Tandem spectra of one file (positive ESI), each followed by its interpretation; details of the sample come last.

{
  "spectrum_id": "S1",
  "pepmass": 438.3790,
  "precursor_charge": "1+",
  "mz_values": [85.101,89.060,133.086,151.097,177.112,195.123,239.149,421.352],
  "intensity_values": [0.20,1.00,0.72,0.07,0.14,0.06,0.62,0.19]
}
C23H52NO6+; most likely C23H48O6 as [M+NH4]+. No structure assigned. Likely class: Organooxygen compounds. Estimated probability 0.98. RT 11.0 min.
Fragment ions: 85.101 C6H13+; 151.097 C6H15O4+; 195.123 C8H19O5+; 239.149 C10H23O6+; 421.352 C23H49O6+ (NH3 lost)
Ranked candidates for C23H48O6 [M+NH4]+: 2-[2-[2-[2-(2-tridecoxyethoxy)ethoxy]ethoxy]ethoxy]ethanol, CCCCCCCCCCCCCOCCOCCOCCOCCOCCO 30%; other 70%

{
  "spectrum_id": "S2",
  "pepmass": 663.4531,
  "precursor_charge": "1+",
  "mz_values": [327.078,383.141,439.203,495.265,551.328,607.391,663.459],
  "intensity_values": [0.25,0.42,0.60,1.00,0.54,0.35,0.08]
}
[M+H]+, C42H63O4P, C(C)(C)(C)c1cc(C(C)(C)C)ccc1OP(=O)(Oc1ccc(C(C)(C)C)cc1C(C)(C)C)Oc1ccc(C(C)(C)C)cc1C(C)(C)C, Tris(2,4-di-tert-butylphenyl)phosphate [level 2]. (Organic acids and derivatives > Organic phosphoric acids and derivatives). RT 11.0 min.
Fragment ions: 383.141 C22H24O4P+; 439.203 C26H32O4P+; 495.265 C30H40O4P+; 551.328 C34H48O4P+; 607.391 C38H56O4P+ (C4H8 lost); 663.459 precursor

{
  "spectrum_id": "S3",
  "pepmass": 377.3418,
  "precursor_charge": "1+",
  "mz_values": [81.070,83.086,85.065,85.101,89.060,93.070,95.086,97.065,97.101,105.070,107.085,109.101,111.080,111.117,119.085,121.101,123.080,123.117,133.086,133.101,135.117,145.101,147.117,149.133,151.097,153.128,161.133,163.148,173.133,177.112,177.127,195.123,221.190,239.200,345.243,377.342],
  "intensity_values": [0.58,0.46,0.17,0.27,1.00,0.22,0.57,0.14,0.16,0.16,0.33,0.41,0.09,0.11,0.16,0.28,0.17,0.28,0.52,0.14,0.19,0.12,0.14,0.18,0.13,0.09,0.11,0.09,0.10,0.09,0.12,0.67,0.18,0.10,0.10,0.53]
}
Composition C25H45O2+; not identified further. Estimated probability 0.99. RT 11.0 min.
Fragment ions: 81.070 C6H9+; 83.086 C6H11+; 85.065 C5H9O+; 85.101 C6H13+; 93.070 C7H9+; 95.086 C7H11+; 97.065 C6H9O+; 97.101 C7H13+; 105.070 C8H9+; 107.085 C8H11+; 109.101 C8H13+; 111.080 C7H11O+; 111.117 C8H15+; 119.085 C9H11+; 123.080 C8H11O+; 123.117 C9H15+; 135.117 C10H15+; 145.101 C11H13+; 147.117 C11H15+; 149.133 C11H17+; 153.128 C10H17O+; 161.133 C12H17+; 163.148 C12H19+; 173.133 C13H17+; 177.127 C12H17O+; 221.190 C15H25O+; 239.200 C15H27O2+; 377.342 precursor

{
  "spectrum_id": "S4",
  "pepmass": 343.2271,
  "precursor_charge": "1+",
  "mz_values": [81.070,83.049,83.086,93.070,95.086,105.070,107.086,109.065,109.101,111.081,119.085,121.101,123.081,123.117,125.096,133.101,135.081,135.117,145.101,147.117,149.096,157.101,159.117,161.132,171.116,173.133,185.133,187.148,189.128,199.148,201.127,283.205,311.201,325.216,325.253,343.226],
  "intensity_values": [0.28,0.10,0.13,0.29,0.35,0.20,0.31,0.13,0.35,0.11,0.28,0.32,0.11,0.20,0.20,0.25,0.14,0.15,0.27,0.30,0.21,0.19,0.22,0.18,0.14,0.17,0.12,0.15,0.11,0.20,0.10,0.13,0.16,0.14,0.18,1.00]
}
Level 3: related to the [M+H-H2O]+ ion of 7-hydroxy-10-(hydroxymethyl)-4,8,11,15-tetramethylbicyclo[11.2.0]pentadeca-4,8,14-trien-6-one, CC1=CC(=O)C(O)C(C)=CC(CO)C(C)CC2C=C(C)C2CC1, with +C2H2O (+42.0106 Da). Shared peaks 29, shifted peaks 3. That gives C22H31O3+. The scaffold is a hypothesis. RT 10.9 min.
Fragment ions: 81.070 C6H9+; 93.070 C7H9+; 95.086 C7H11+; 105.070 C8H9+; 107.086 C8H11+; 109.065 C7H9O+; 109.101 C8H13+; 111.081 C7H11O+; 119.085 C9H11+; 123.081 C8H11O+; 123.117 C9H15+; 135.081 C9H11O+; 135.117 C10H15+; 145.101 C11H13+; 147.117 C11H15+; 149.096 C10H13O+; 157.101 C12H13+; 159.117 C12H15+; 161.132 C12H17+; 171.116 C13H15+; 173.133 C13H17+; 185.133 C14H17+; 187.148 C14H19+; 189.128 C13H17O+; 199.148 C15H19+; 201.127 C14H17O+; 283.205 C20H27O+ (C2H4O2 lost); 325.216 C22H29O2+ (H2O lost); 343.226 precursor

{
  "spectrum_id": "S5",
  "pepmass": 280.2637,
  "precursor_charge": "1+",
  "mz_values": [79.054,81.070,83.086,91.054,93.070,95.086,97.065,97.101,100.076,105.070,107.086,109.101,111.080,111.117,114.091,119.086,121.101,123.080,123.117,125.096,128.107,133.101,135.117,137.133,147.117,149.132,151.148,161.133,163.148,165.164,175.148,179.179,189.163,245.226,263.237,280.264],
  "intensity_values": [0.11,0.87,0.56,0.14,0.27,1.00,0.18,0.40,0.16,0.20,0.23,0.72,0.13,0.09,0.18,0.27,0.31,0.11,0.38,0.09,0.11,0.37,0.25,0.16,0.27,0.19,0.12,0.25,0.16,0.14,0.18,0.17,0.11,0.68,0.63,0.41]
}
Composition C18H34NO+; not identified further. Likely class: Fatty Acyls. Estimated probability 0.99. RT 10.9 min.
Fragment ions: 79.054 C6H7+; 81.070 C6H9+; 83.086 C6H11+; 91.054 C7H7+; 93.070 C7H9+; 95.086 C7H11+; 97.065 C6H9O+; 97.101 C7H13+; 100.076 C5H10NO+; 105.070 C8H9+; 107.086 C8H11+; 109.101 C8H13+; 111.080 C7H11O+; 111.117 C8H15+; 114.091 C6H12NO+; 119.086 C9H11+; 123.080 C8H11O+; 123.117 C9H15+; 125.096 C8H13O+; 128.107 C7H14NO+; 135.117 C10H15+; 137.133 C10H17+; 147.117 C11H15+; 149.132 C11H17+; 151.148 C11H19+; 163.148 C12H19+; 165.164 C12H21+; 179.179 C13H23+; 245.226 C18H29+ (H2O + NH3 lost); 263.237 C18H31O+ (NH3 lost); 280.264 precursor

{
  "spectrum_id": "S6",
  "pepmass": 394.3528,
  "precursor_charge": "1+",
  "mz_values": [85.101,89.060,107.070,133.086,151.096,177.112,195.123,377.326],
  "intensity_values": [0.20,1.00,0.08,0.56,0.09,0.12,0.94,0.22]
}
C21H48NO5+; most likely C21H44O5 as [M+NH4]+. No structure assigned. Likely class: Organooxygen compounds. Estimated probability 0.96. RT 11.0 min.
Fragment ions: 85.101 C6H13+; 107.070 C4H11O3+; 151.096 C6H15O4+; 195.123 C8H19O5+; 377.326 C21H45O5+ (NH3 lost)
Ranked candidates for C21H44O5 [M+NH4]+: 2-[2-[2-(2-tridecoxyethoxy)ethoxy]ethoxy]ethanol, CCCCCCCCCCCCCOCCOCCOCCOCCO 13%; 2-[2-[2-(2-tridecan-7-yloxyethoxy)ethoxy]ethoxy]ethanol, CCCCCCC(CCCCCC)OCCOCCOCCOCCO 6%; CCCCCCCCCCCC(C)OCCOCCOCCOCCO (in silico) 4%; other 77%

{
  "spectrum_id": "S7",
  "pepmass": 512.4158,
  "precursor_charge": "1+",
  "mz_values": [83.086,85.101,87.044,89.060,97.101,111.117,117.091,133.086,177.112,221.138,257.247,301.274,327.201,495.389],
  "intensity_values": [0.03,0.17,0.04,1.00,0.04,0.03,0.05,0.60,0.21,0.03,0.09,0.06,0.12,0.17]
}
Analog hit: Polidocanol | CCCCCCCCCCCCOCCOCCOCCOCCOCCOCCOCCOCCOCCO | [M+NH4]+ | delta -88.0524 | -C4H8O2. 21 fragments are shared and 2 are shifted. Ion C26H58NO8+, neutral C26H54O8. The formula is firmer than the structure. RT 10.9 min.
Fragment ions: 83.086 C6H11+; 85.101 C6H13+; 87.044 C4H7O2+; 89.060 C4H9O2+; 97.101 C7H13+; 111.117 C8H15+; 117.091 C6H13O2+; 177.112 C8H17O4+; 221.138 C10H21O5+; 257.247 C16H33O2+; 327.201 C14H31O8+; 495.389 C26H55O8+ (NH3 lost)

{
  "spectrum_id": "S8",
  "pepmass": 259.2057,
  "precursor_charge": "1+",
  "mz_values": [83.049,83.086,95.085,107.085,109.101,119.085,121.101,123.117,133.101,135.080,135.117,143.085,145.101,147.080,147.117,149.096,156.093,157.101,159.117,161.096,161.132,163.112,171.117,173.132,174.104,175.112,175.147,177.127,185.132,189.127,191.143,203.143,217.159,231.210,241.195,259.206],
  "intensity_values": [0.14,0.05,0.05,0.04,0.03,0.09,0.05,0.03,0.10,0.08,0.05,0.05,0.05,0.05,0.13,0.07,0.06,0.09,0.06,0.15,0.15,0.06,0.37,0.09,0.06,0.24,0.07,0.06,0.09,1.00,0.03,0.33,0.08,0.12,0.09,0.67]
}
Composition C18H27O+; not identified further. Estimated probability 1.00. RT 11.0 min.
Fragment ions: 83.049 C5H7O+; 83.086 C6H11+; 95.085 C7H11+; 107.085 C8H11+; 119.085 C9H11+; 135.080 C9H11O+; 135.117 C10H15+; 143.085 C11H11+; 145.101 C11H13+; 147.080 C10H11O+; 147.117 C11H15+; 149.096 C10H13O+; 157.101 C12H13+; 159.117 C12H15+; 161.096 C11H13O+ (C7H14 lost); 161.132 C12H17+ (C6H10O lost); 163.112 C11H15O+ (C7H12 lost); 171.117 C13H15+ (C5H12O lost); 173.132 C13H17+ (C5H10O lost); 175.112 C12H15O+ (C6H12 lost); 175.147 C13H19+ (C5H8O lost); 177.127 C12H17O+ (C6H10 lost); 185.132 C14H17+ (C4H10O lost); 189.127 C13H17O+ (C5H10 lost); 203.143 C14H19O+ (C4H8 lost); 217.159 C15H21O+ (C3H6 lost); 231.210 C17H27+ (CO lost); 241.195 C18H25+ (H2O lost); 259.206 precursor

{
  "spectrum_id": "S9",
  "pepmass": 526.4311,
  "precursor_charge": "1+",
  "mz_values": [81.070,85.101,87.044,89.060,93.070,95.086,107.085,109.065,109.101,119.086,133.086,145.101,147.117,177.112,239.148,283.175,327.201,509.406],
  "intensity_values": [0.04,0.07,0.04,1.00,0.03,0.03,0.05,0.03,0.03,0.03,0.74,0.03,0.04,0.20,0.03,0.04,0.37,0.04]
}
C27H60NO8+; most likely C27H56O8 as [M+NH4]+. No structure assigned. Likely class: Organooxygen compounds. Estimated probability 0.96. RT 11.1 min.
Fragment ions: 81.070 C6H9+; 85.101 C6H13+; 87.044 C4H7O2+; 107.085 C8H11+; 147.117 C11H15+; 327.201 C14H31O8+; 509.406 C27H57O8+ (NH3 lost)
Ranked candidates for C27H56O8 [M+NH4]+: CCCCCCCCCCCCCOCCOCCOCCOCCOCCOCCOCCO 19%; CCCCCCCCCCCC(C)OCCOCCOCCOCCOCCOCCOCCO (in silico) 10%; other 71%

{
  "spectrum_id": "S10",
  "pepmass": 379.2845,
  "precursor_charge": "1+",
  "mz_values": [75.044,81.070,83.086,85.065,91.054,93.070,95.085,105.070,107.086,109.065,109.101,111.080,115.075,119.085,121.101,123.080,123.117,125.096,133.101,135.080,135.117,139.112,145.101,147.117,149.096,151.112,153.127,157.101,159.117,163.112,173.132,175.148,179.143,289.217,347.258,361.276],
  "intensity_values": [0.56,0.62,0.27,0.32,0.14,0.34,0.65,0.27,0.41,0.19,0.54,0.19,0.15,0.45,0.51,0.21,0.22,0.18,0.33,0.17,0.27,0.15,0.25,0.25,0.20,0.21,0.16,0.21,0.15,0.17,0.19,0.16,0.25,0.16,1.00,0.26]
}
Composition C23H39O4+; not identified further. Estimated probability 0.98. RT 11.0 min.
Fragment ions: 75.044 C3H7O2+; 81.070 C6H9+; 83.086 C6H11+; 85.065 C5H9O+; 91.054 C7H7+; 93.070 C7H9+; 95.085 C7H11+; 105.070 C8H9+; 107.086 C8H11+; 109.065 C7H9O+; 109.101 C8H13+; 111.080 C7H11O+; 115.075 C6H11O2+; 119.085 C9H11+; 123.080 C8H11O+; 123.117 C9H15+; 125.096 C8H13O+; 135.080 C9H11O+; 135.117 C10H15+; 139.112 C9H15O+; 145.101 C11H13+; 147.117 C11H15+; 149.096 C10H13O+; 151.112 C10H15O+; 153.127 C10H17O+; 157.101 C12H13+; 159.117 C12H15+; 163.112 C11H15O+; 173.132 C13H17+; 175.148 C13H19+; 179.143 C12H19O+; 289.217 C19H29O2+ (C4H10O2 lost); 347.258 C22H35O3+ (CH4O lost)

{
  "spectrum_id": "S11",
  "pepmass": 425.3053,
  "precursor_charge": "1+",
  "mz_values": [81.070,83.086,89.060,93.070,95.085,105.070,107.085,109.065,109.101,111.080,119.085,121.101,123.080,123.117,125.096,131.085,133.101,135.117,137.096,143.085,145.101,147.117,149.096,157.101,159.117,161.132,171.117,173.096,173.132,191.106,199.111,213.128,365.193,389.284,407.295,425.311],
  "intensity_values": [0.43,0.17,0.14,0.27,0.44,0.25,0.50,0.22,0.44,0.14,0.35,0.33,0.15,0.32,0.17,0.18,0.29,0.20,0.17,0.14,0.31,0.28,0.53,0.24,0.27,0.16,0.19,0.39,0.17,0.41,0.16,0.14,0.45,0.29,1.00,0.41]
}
Composition C28H41O3+; not identified further. Estimated probability 0.99. RT 10.8 min.
Fragment ions: 81.070 C6H9+; 83.086 C6H11+; 93.070 C7H9+; 95.085 C7H11+; 105.070 C8H9+; 107.085 C8H11+; 109.065 C7H9O+; 109.101 C8H13+; 111.080 C7H11O+; 119.085 C9H11+; 123.080 C8H11O+; 123.117 C9H15+; 125.096 C8H13O+; 131.085 C10H11+; 135.117 C10H15+; 137.096 C9H13O+; 143.085 C11H11+; 145.101 C11H13+; 147.117 C11H15+; 149.096 C10H13O+; 157.101 C12H13+; 159.117 C12H15+; 161.132 C12H17+; 171.117 C13H15+; 173.096 C12H13O+; 173.132 C13H17+; 191.106 C12H15O2+; 199.111 C14H15O+; 213.128 C15H17O+; 389.284 C28H37O+ (2 H2O lost); 407.295 C28H39O2+ (H2O lost)

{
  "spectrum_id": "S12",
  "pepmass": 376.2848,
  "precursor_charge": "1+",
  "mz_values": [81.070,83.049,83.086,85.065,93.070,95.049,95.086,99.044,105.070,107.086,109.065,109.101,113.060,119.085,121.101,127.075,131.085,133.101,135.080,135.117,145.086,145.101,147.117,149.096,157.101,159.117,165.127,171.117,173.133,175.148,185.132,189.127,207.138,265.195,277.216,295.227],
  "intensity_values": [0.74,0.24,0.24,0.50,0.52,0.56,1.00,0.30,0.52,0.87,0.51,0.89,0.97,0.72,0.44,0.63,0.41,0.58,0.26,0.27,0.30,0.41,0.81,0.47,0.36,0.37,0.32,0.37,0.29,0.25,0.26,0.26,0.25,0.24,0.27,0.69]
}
C23H38NO3+; most likely C23H34O3 as [M+NH4]+. No structure assigned. Estimated probability 0.87. RT 10.8 min.
Fragment ions: 81.070 C6H9+; 83.049 C5H7O+; 83.086 C6H11+; 85.065 C5H9O+; 93.070 C7H9+; 95.049 C6H7O+; 95.086 C7H11+; 99.044 C5H7O2+; 105.070 C8H9+; 107.086 C8H11+; 109.065 C7H9O+; 109.101 C8H13+; 113.060 C6H9O2+; 119.085 C9H11+; 127.075 C7H11O2+; 131.085 C10H11+; 135.080 C9H11O+; 135.117 C10H15+; 145.086 C7H13O3+; 145.101 C11H13+; 147.117 C11H15+; 149.096 C10H13O+; 157.101 C12H13+; 159.117 C12H15+; 165.127 C11H17O+; 171.117 C13H15+; 173.133 C13H17+; 175.148 C13H19+; 185.132 C14H17+; 189.127 C13H17O+; 207.138 C13H19O2+; 265.195 C20H25+; 277.216 C18H29O2+ (C5H9NO lost); 295.227 C18H31O3+ (C5H7N lost)

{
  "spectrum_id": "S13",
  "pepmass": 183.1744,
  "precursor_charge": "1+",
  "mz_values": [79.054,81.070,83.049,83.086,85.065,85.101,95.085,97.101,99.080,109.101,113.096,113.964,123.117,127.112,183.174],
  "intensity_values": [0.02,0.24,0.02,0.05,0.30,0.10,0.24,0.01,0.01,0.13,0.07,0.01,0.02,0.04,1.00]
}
C12H23O+; most likely C12H22O as [M+H]+. No structure assigned. Estimated probability 0.87. RT 10.8 min.
Fragment ions: 79.054 C6H7+; 81.070 C6H9+; 83.049 C5H7O+; 83.086 C6H11+; 85.065 C5H9O+ (C7H14 lost); 85.101 C6H13+ (C6H10O lost); 95.085 C7H11+ (C5H12O lost); 99.080 C6H11O+ (C6H12 lost); 109.101 C8H13+ (C4H10O lost); 113.096 C7H13O+ (C5H10 lost); 123.117 C9H15+ (C3H8O lost); 127.112 C8H15O+ (C4H8 lost); 183.174 precursor
Ranked candidates for C12H22O [M+H]+: 2-methylundec-2-en-4-one, CCCCCCCC(=O)C=C(C)C 18%; 3-methylundec-2-en-4-one, CC=C(C)C(=O)CCCCCCC 4%; other 78%

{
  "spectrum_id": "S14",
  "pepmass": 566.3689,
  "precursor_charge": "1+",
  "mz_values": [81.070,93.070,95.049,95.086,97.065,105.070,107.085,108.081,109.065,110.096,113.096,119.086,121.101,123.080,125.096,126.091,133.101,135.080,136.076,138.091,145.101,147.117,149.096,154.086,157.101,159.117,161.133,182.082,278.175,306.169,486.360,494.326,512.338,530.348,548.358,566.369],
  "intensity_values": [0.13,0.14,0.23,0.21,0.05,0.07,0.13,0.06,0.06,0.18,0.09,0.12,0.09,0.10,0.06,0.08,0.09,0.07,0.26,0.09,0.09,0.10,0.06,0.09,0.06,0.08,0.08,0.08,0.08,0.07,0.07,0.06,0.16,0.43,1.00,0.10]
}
Composition C31H52NO8+; not identified further. Estimated probability 0.99. RT 11.0 min.
Fragment ions: 81.070 C6H9+; 93.070 C7H9+; 95.049 C6H7O+; 95.086 C7H11+; 97.065 C6H9O+; 105.070 C8H9+; 107.085 C8H11+; 108.081 C7H10N+; 109.065 C7H9O+; 110.096 C7H12N+; 113.096 C7H13O+; 119.086 C9H11+; 123.080 C8H11O+; 125.096 C8H13O+; 126.091 C7H12NO+; 135.080 C9H11O+; 136.076 C8H10NO+; 138.091 C8H12NO+; 145.101 C11H13+; 147.117 C11H15+; 149.096 C10H13O+; 154.086 C8H12NO2+; 157.101 C12H13+; 159.117 C12H15+; 161.133 C12H17+; 182.082 C9H12NO3+; 278.175 C16H24NO3+; 306.169 C17H24NO4+; 494.326 C31H44NO4+ (H8O4 lost); 512.338 C31H46NO5+ (3 H2O lost); 530.348 C31H48NO6+ (2 H2O lost); 548.358 C31H50NO7+ (H2O lost); 566.369 precursor

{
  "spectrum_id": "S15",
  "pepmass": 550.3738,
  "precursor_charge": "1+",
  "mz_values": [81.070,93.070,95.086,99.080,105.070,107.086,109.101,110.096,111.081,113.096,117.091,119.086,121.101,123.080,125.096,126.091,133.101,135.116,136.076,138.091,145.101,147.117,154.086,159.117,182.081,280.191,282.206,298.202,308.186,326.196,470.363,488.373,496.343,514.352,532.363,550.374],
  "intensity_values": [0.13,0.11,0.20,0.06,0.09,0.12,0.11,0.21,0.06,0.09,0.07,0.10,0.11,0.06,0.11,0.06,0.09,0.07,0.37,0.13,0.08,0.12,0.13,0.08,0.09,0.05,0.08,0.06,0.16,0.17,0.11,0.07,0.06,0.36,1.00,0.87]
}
Ion formula probably C31H52NO7+. Estimated probability 0.88. RT 11.0 min.
Fragment ions: 81.070 C6H9+; 93.070 C7H9+; 95.086 C7H11+; 99.080 C6H11O+; 105.070 C8H9+; 107.086 C8H11+; 109.101 C8H13+; 110.096 C7H12N+; 111.081 C7H11O+; 113.096 C7H13O+; 117.091 C6H13O2+; 119.086 C9H11+; 123.080 C8H11O+; 125.096 C8H13O+; 126.091 C7H12NO+; 135.116 C10H15+; 136.076 C8H10NO+; 138.091 C8H12NO+; 145.101 C11H13+; 147.117 C11H15+; 154.086 C8H12NO2+; 159.117 C12H15+; 182.081 C9H12NO3+; 280.191 C16H26NO3+; 282.206 C16H28NO3+; 298.202 C16H28NO4+; 308.186 C17H26NO4+; 326.196 C17H28NO5+; 470.363 C30H48NO3+ (CH4O4 lost); 488.373 C30H50NO4+ (CH2O3 lost); 496.343 C31H46NO4+ (3 H2O lost); 514.352 C31H48NO5+ (2 H2O lost); 532.363 C31H50NO6+ (H2O lost); 550.374 precursor

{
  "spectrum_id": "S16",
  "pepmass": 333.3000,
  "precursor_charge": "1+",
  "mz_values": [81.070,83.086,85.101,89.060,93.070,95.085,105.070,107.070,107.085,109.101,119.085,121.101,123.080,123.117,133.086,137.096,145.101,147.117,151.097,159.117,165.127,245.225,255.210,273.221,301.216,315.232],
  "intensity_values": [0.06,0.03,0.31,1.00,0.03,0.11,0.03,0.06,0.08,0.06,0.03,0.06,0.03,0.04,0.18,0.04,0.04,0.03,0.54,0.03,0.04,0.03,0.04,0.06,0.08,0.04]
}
C19H41O4+; most likely C19H40O4 as [M+H]+. No structure assigned. Likely class: Organooxygen compounds. Estimated probability 0.97. RT 11.0 min.
Fragment ions: 81.070 C6H9+; 85.101 C6H13+; 95.085 C7H11+; 107.070 C4H11O3+; 107.085 C8H11+; 109.101 C8H13+; 123.117 C9H15+; 137.096 C9H13O+; 151.097 C6H15O4+; 165.127 C11H17O+
Ranked candidates for C19H40O4 [M+H]+: 2-[2-(2-tridecoxyethoxy)ethoxy]ethanol, CCCCCCCCCCCCCOCCOCCOCCO 51%; other 49%

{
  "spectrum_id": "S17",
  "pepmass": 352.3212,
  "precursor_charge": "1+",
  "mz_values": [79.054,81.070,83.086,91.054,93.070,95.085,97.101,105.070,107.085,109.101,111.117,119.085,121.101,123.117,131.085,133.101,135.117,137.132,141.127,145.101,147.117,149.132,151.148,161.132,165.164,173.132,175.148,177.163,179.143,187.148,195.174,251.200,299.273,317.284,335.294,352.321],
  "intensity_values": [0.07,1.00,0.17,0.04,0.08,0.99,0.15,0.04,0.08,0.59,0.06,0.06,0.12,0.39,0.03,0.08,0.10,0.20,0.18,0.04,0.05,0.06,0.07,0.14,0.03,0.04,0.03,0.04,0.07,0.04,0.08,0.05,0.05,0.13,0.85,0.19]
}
Composition C22H42NO2+; not identified further. Estimated probability 1.00. RT 11.0 min.
Fragment ions: 79.054 C6H7+; 81.070 C6H9+; 83.086 C6H11+; 93.070 C7H9+; 95.085 C7H11+; 97.101 C7H13+; 105.070 C8H9+; 107.085 C8H11+; 109.101 C8H13+; 111.117 C8H15+; 119.085 C9H11+; 123.117 C9H15+; 135.117 C10H15+; 137.132 C10H17+; 141.127 C9H17O+; 147.117 C11H15+; 149.132 C11H17+; 151.148 C11H19+; 161.132 C12H17+; 179.143 C12H19O+; 195.174 C13H23O+; 251.200 C16H27O2+; 299.273 C22H35+ (2 H2O + NH3 lost); 317.284 C22H37O+ (H2O + NH3 lost); 335.294 C22H39O2+ (NH3 lost); 352.321 precursor

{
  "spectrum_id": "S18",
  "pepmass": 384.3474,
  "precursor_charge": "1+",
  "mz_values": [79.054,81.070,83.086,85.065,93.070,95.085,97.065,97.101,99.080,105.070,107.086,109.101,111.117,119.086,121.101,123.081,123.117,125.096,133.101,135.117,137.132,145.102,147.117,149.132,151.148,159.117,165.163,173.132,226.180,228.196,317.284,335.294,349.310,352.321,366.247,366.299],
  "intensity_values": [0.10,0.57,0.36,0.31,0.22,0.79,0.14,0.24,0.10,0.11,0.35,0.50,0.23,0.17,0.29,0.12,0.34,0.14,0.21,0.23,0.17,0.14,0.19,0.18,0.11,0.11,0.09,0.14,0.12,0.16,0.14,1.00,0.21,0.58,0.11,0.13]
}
C23H46NO3+; most likely C23H45NO3 as [M+H]+. No structure assigned. Estimated probability 0.72. RT 11.0 min.
Fragment ions: 79.054 C6H7+; 81.070 C6H9+; 83.086 C6H11+; 85.065 C5H9O+; 93.070 C7H9+; 95.085 C7H11+; 97.065 C6H9O+; 97.101 C7H13+; 99.080 C6H11O+; 105.070 C8H9+; 107.086 C8H11+; 109.101 C8H13+; 111.117 C8H15+; 119.086 C9H11+; 123.081 C8H11O+; 123.117 C9H15+; 125.096 C8H13O+; 135.117 C10H15+; 137.132 C10H17+; 145.102 C11H13+; 147.117 C11H15+; 149.132 C11H17+; 151.148 C11H19+; 159.117 C12H15+; 165.163 C12H21+; 173.132 C13H17+; 226.180 C13H24NO2+; 228.196 C13H26NO2+; 317.284 C22H37O+ (CH9NO2 lost); 335.294 C22H39O2+ (CH7NO lost); 349.310 C23H41O2+ (H2O + NH3 lost); 352.321 C22H42NO2+ (CH4O lost)

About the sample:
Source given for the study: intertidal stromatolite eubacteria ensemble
Mass spectrometer: Q Exactive
Material: pool water (dissolved organic matter)
Site: S8
Method: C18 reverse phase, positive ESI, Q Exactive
Setting: stromatolite barrage pool
Study: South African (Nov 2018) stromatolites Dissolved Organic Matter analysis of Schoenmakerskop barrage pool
